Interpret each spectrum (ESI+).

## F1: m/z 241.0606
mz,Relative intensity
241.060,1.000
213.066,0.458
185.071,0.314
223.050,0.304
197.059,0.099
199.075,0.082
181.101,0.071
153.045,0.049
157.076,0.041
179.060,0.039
Ion C13H9N2O3+, likely [M+H]+ of C13H8N2O3; structure open. It comes off at 148 s.

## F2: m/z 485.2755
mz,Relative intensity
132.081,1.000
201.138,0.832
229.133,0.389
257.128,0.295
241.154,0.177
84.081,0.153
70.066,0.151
Composition C26H37N4O5+; not identified further. Class: Carboxylic acids and derivatives. It comes off at 149 s.

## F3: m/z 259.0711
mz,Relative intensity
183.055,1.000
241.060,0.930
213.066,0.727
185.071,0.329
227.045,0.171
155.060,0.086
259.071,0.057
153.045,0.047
Composition C13H11N2O4+; not identified further. It comes off at 150 s.

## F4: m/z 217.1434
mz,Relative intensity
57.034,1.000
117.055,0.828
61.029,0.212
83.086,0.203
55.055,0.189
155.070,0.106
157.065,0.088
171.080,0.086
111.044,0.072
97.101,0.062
Ion C11H21O4+, likely [M+H]+ of C11H20O4; structure open. It comes off at 151 s.

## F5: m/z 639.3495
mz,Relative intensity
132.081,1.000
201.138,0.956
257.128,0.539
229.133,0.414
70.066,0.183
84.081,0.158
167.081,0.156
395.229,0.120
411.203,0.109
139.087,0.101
Ion C33H47N6O7+, likely [M+H]+ of C33H46N6O7; structure open. It comes off at 151 s.

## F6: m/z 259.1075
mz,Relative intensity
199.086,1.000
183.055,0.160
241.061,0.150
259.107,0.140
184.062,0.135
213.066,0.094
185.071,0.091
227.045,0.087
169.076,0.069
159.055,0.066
Composition C14H15N2O3+; not identified further. It comes off at 154 s.

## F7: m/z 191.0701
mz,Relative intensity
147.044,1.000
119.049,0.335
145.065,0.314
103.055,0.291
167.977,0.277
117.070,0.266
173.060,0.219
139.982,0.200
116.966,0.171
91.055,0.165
Composition C11H11O3+; not identified further. It comes off at 156 s.

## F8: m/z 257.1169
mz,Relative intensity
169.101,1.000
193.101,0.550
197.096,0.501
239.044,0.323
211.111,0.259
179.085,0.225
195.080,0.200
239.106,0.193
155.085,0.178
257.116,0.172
Composition C16H17O3+; not identified further. It comes off at 159 s.
Structure candidates, most likely first: 2-(6-oxo-7,8,9,10-tetrahydrophenanthren-8a-yl)acetic acid, O=C(O)CC12CCC(=O)C=C1c1ccccc1CC2 as [M+H]+ (0.03); 3-[1-(2-carboxyethyl)-4H-naphthalen-1-yl]propanoic acid, O=C(O)CCC1(CCC(=O)O)C=CCc2ccccc21 as [M+H-H2O]+ (0.03); 2-(4-methyl-1,2-dihydrobenzo[f]isochromen-4-yl)acetic acid, CC1(CC(=O)O)OCCc2c1ccc1ccccc21 as [M+H]+ (0.03); O=C(O)CC1CC2CCc3ccccc3C2=CC1=O as [M+H]+ (0.03); something else (0.88)

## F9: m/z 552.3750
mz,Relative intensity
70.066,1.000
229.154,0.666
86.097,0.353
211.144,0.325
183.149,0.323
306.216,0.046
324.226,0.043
Ion C28H50N5O6+, likely [M+H]+ of C28H49N5O6; structure open. Class: Carboxylic acids and derivatives. It comes off at 159 s.
Structure candidates for C28H49N5O6 [M+H]+, most likely first: CC(C)CC(N)C(=O)N1CCCC1C(=O)NC(CC(C)C)C(=O)N1CCCC1C(=O)NC(CC(C)C)C(=O)O (0.22); CCC(C)C(N)C(=O)N1CCCC1C(=O)NC(C(=O)N1CCCC1C(=O)NC(C(=O)O)C(C)CC)C(C)CC (in silico) (0.14); something else (0.64)

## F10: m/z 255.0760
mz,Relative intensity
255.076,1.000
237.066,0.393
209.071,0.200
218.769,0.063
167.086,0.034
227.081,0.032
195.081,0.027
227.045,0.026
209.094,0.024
Ion C14H11N2O3+, likely [M+H]+ of C14H10N2O3; structure open. It comes off at 160 s.
Structure candidates for C14H10N2O3 [M+H]+, most likely first: 6-(hydroxymethyl)phenazine-1-carboxylic acid, O=C(O)c1cccc2nc3c(CO)cccc3nc12 (0.22); something else (0.78)

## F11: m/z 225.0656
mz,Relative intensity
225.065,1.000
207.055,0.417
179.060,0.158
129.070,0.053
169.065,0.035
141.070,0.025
Composition C13H9N2O2+; not identified further. It comes off at 161 s.

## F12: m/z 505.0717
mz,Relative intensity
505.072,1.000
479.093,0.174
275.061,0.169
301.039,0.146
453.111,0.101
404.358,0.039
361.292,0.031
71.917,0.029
No confident match or formula. It comes off at 162 s.

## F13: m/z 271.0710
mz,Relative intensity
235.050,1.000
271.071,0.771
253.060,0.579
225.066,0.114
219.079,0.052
Ion C14H11N2O4+, likely [M+H]+ of C14H10N2O4; structure open. Class: Diazanaphthalenes. It comes off at 163 s.
Structure candidates for C14H10N2O4 [M+H]+, most likely first: 5,10-dihydrophenazine-1,6-dicarboxylic acid, O=C(O)c1cccc2c1Nc1cccc(C(=O)O)c1N2 (0.21); O=C(O)c1cccc2nc3c(CO)ccc(O)c3nc12 (0.05); something else (0.74)

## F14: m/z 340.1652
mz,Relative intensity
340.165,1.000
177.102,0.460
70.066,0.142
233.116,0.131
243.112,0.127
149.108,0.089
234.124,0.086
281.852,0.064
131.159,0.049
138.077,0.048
Composition C19H22N3O3+; not identified further. Class: Carboxylic acids and derivatives. It comes off at 164 s.

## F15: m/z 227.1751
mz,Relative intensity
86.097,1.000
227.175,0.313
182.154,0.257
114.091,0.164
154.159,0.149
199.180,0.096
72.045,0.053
Composition C12H23N2O2+; not identified further. Class: Carboxylic acids and derivatives. It comes off at 164 s.

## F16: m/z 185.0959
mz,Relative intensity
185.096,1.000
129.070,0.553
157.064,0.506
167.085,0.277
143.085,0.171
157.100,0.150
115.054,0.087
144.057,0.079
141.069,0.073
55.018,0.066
Composition C13H13O+; not identified further. It comes off at 165 s.

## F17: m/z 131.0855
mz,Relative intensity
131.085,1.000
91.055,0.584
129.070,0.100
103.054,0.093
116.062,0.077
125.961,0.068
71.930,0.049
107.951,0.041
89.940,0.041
Composition C10H11+; not identified further. It comes off at 167 s.

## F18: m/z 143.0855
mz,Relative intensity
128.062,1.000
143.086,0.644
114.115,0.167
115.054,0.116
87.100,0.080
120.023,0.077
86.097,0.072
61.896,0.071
Composition C11H11+; not identified further. Possibly formed in the source. It comes off at 169 s.

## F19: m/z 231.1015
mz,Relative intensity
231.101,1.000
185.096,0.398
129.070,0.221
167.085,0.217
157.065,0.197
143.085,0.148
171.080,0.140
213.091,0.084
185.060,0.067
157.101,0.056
Composition C14H15O3+; not identified further. It comes off at 170 s.

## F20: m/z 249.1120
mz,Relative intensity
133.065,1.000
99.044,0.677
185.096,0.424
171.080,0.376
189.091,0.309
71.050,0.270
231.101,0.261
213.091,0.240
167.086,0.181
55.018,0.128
Composition C14H17O4+; not identified further. It comes off at 171 s.

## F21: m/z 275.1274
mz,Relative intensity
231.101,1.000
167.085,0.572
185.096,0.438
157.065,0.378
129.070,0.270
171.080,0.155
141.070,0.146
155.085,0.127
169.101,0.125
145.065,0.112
Composition C16H19O4+; not identified further. It comes off at 171 s.

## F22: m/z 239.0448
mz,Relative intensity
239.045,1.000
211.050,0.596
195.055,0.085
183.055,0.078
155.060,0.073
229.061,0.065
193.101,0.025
Composition C13H7N2O3+; not identified further. It comes off at 172 s.
Structure candidates for C13H8N2O4 [M+H-H2O]+, most likely first: Phenacein, O=C(O)c1cc(O)cc2nc3c(O)cccc3nc12 (0.07); 2,9-dihydroxyphenazine-1-carboxylic acid, O=C(O)c1c(O)ccc2nc3cccc(O)c3nc12 (0.05); something else (0.88)

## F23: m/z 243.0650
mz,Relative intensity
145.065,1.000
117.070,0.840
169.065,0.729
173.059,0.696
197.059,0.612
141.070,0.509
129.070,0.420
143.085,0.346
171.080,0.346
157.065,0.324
Ion C14H11O4+, likely [M+H]+ of C14H10O4; structure open. It comes off at 176 s.
Structure candidates for C14H10O4 [M+H]+, most likely first: Moracin M, Oc1cc(O)cc(-c2cc3ccc(O)cc3o2)c1 (0.14); something else (0.86)

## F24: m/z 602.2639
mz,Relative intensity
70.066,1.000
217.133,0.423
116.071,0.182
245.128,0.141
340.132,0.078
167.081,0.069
Ion C29H40N5O7S+, likely [M+H]+ of C29H39N5O7S; structure open. Class: Polypeptides. It comes off at 176 s.
Structure candidates for C29H39N5O7S [M+H]+, most likely first: CSCCC(NC(=O)C1CCC(=O)N1)C(=O)N1CCCC1C(=O)NC(Cc1ccccc1)C(=O)N1CCCC1C(=O)O (in silico) (0.21); something else (0.79)

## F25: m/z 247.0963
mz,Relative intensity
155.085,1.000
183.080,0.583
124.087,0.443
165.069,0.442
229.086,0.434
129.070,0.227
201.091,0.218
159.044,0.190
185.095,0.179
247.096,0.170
Composition C14H15O4+; not identified further. It comes off at 177 s.

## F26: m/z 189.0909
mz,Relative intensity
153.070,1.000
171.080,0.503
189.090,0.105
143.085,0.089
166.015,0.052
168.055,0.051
Composition C12H13O2+; not identified further. It comes off at 179 s.

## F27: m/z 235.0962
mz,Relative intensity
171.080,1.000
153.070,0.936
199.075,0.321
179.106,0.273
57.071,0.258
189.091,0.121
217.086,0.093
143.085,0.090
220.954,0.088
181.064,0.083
Ion C13H15O4+, likely [M+H]+ of C13H14O4; structure open. It comes off at 179 s.

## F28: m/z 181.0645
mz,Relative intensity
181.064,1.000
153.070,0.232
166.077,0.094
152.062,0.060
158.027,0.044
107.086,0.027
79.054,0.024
Composition C13H9O+; not identified further. It comes off at 181 s.
Structure candidates, most likely first: Fluorenone, O=C1c2ccccc2-c2ccccc21 as [M+H]+ (0.30); 2-phenylbenzoic acid, O=C(O)c1ccccc1-c1ccccc1 as [M+H-H2O]+ (0.03); something else (0.67)

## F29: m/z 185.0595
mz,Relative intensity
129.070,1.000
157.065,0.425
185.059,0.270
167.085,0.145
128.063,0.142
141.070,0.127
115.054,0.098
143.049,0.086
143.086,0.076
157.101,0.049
Composition C12H9O2+; not identified further. It comes off at 181 s.

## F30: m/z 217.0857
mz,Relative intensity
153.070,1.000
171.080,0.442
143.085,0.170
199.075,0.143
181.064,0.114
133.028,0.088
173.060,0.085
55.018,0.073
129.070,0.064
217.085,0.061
Composition C13H13O3+; not identified further. It comes off at 181 s.

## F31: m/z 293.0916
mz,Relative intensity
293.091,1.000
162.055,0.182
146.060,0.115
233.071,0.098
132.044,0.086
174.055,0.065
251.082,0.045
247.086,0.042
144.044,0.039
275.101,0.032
Ion C17H13N2O3+, likely [M+H]+ of C17H12N2O3; structure open. It comes off at 182 s.
Structure candidates for C17H12N2O3 [M+H]+, most likely first: O=C1C2ON=C(c3ccccc3)C2C(=O)N1c1ccccc1 (0.08); 3-(1,2-benzoxazol-3-yl)-1-phenylpyrrolidine-2,5-dione, O=C1CC(c2noc3ccccc23)C(=O)N1c1ccccc1 (0.07); O=C1CC2(O)c3ccccc3N3C(=O)c4ccccc4N1C32 (0.04); O=C1C2C3ON(c4ccccc43)C2C(=O)N1c1ccccc1 (0.03); something else (0.78)

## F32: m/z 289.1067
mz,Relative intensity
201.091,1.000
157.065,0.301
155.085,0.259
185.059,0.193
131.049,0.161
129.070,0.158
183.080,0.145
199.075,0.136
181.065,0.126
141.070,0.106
Composition C16H17O5+; not identified further. It comes off at 184 s.

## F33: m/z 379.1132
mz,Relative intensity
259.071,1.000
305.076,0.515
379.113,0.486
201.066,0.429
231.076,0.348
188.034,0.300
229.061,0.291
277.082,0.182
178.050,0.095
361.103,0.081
Ion C17H19N2O8+, likely [M+H]+ of C17H18N2O8; structure open. It comes off at 184 s.

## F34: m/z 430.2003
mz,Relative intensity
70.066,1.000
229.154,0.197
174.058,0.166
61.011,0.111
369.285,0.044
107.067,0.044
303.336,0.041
Ion C19H32N3O6S+, likely [M+H]+ of C19H31N3O6S; structure open. It comes off at 185 s.

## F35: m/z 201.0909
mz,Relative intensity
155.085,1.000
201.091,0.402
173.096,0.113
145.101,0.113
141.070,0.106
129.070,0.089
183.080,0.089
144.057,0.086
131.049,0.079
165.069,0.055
Composition C13H13O2+; not identified further. May be an in-source fragment of F32. It comes off at 186 s.

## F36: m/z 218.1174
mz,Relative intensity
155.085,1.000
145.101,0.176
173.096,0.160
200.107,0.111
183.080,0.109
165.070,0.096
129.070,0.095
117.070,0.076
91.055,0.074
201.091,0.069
Ion C13H16NO2+, likely [M+H]+ of C13H15NO2; structure open. It comes off at 186 s.

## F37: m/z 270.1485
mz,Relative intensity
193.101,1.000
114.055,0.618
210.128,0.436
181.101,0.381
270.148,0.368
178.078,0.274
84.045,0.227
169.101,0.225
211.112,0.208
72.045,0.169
Composition C17H20NO2+; not identified further. It comes off at 187 s.

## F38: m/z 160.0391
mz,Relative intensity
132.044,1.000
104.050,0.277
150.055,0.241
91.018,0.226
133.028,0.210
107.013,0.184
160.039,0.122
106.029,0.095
Composition C9H6NO2+; not identified further. It comes off at 188 s.

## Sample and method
The study covers: Pseudomonas fluorescens CHA0, Pseudomonas donghuensis, Pseudomonas chlororaphis
Mass spectrometer: Q Exactive HF
Preparation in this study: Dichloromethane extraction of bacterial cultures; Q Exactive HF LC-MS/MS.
This injection: extract: dichloromethane
Project: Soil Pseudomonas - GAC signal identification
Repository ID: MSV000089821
